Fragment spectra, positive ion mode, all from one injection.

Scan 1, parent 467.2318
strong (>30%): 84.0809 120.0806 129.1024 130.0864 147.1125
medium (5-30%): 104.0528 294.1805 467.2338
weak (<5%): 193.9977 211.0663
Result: C22H35N4O5S+; most likely C22H34N4O5S as [M+H]+. No structure assigned. Class: Polypeptides. Observed at 2.8 min.
Assigned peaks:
  84.0809: C5H10N+
  104.0528: C4H10NS+
  120.0806: C8H10N+
  129.1024: C6H13N2O+
  130.0864: C6H12NO2+
  147.1125: C6H15N2O2+
  294.1805: C15H24N3O3+
  467.2338: C22H35N4O5S+ (precursor)
Structure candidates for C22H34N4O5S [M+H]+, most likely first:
  0.21 CSCCC(NC(C)=O)C(=O)NC(Cc1ccccc1)C(=O)NC(CCCCN)C(=O)O (in silico)
  0.79 other

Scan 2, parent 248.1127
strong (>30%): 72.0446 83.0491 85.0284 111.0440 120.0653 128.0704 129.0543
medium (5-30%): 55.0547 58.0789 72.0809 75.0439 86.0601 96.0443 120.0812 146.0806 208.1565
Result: Ion formula C10H18NO6+; adduct and structure open. Observed at 3.1 min.
Assigned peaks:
  55.0547: C4H7+
  72.0446: C3H6NO+
  72.0809: C4H10N+
  75.0439: C3H7O2+
  83.0491: C5H7O+
  85.0284: C4H5O2+
  86.0601: C4H8NO+
  96.0443: C5H6NO+
  111.0440: C6H7O2+
  120.0653: C4H10NO3+
  120.0812: C8H10N+
  128.0704: C6H10NO2+
  129.0543: C6H9O3+
  146.0806: C6H12NO3+

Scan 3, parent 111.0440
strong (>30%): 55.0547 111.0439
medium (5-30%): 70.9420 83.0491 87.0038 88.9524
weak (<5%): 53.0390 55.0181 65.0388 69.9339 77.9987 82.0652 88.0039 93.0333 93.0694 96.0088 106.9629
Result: Ion formula C6H7O2+; adduct and structure open. Observed at 3.2 min.
Assigned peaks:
  53.0390: C4H5+ (loss of C2H2O2)
  55.0547: C4H7+ (loss of C2O2)
  65.0388: C5H5+ (loss of CH2O2)
  83.0491: C5H7O+ (loss of CO)
  93.0333: C6H5O+ (loss of H2O)
  111.0439: C6H7O2+ (precursor)

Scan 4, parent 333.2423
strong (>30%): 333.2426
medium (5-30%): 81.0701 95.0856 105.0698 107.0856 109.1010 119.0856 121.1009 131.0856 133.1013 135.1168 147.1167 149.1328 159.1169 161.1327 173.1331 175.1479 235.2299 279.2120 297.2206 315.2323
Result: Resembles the [M+H-H2O]+ spectrum of ChenoDeoxyCholic acid (CC(CCC(=O)O)C1CCC2C3C(O)CC4CC(O)CCC4(C)C3CCC12C, m/z 375.2894); the precursor differs by -C3H6. Ion formula C21H33O3+. The formula is firmer than the structure. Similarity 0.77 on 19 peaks. Observed at 3.5 min.
Assigned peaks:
  81.0701: C6H9+
  95.0856: C7H11+
  105.0698: C8H9+
  107.0856: C8H11+
  109.1010: C8H13+
  119.0856: C9H11+
  121.1009: C9H13+
  131.0856: C10H11+
  133.1013: C10H13+
  135.1168: C10H15+
  147.1167: C11H15+
  149.1328: C11H17+
  159.1169: C12H15+
  161.1327: C12H17+
  173.1331: C13H17+
  175.1479: C13H19+
  297.2206: C21H29O+ (loss of 2 H2O)
  315.2323: C21H31O2+ (loss of H2O)
  333.2426: C21H33O3+ (precursor)

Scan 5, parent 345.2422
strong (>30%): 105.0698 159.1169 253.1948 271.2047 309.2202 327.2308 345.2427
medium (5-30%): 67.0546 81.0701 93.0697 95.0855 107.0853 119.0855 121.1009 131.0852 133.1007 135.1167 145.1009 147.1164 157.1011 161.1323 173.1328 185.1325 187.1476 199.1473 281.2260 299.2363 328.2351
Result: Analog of pregnenolone (CC(=O)C1CCC2C3CC=C4CC(O)CCC4(C)C3CCC12C); mass difference +27.9949, +CO. Ion C22H33O3+, neutral C22H32O3. The link is tentative. Observed at 4.2 min.
Assigned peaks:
  67.0546: C5H7+
  81.0701: C6H9+
  93.0697: C7H9+
  95.0855: C7H11+
  105.0698: C8H9+
  107.0853: C8H11+
  119.0855: C9H11+
  121.1009: C9H13+
  131.0852: C10H11+
  133.1007: C10H13+
  135.1167: C10H15+
  145.1009: C11H13+
  147.1164: C11H15+
  157.1011: C12H13+
  159.1169: C12H15+
  161.1323: C12H17+
  173.1328: C13H17+
  185.1325: C14H17+
  187.1476: C14H19+
  199.1473: C15H19+
  281.2260: C21H29+ (loss of CH2O2 + H2O)
  299.2363: C21H31O+ (loss of CH2O2)
  309.2202: C22H29O+ (loss of 2 H2O)
  327.2308: C22H31O2+ (loss of H2O)
  345.2427: C22H33O3+ (precursor)

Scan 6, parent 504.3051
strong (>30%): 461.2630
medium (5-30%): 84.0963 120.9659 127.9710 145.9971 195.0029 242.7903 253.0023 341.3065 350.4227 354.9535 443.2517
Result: C23H48NO7P, seen as [M+Na]+: LPE 18:0. Belongs to lysophosphatidylethanolamine. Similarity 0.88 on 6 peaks. Observed at 6.8 min.
Assigned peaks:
  145.9971: C2H6NNaO3P+
  195.0029: C3H9NaO6P+
  443.2517: C21H41NaO6P+ (loss of C2H7NO)
  461.2630: C21H43NaO7P+ (loss of C2H5N)

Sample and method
Sample origin: Rattus
Acquired on: Q Exactive
Preparation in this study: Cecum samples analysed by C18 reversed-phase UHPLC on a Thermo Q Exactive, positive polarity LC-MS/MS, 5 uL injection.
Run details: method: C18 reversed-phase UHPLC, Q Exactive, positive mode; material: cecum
Project: SEED - Rat Cecum
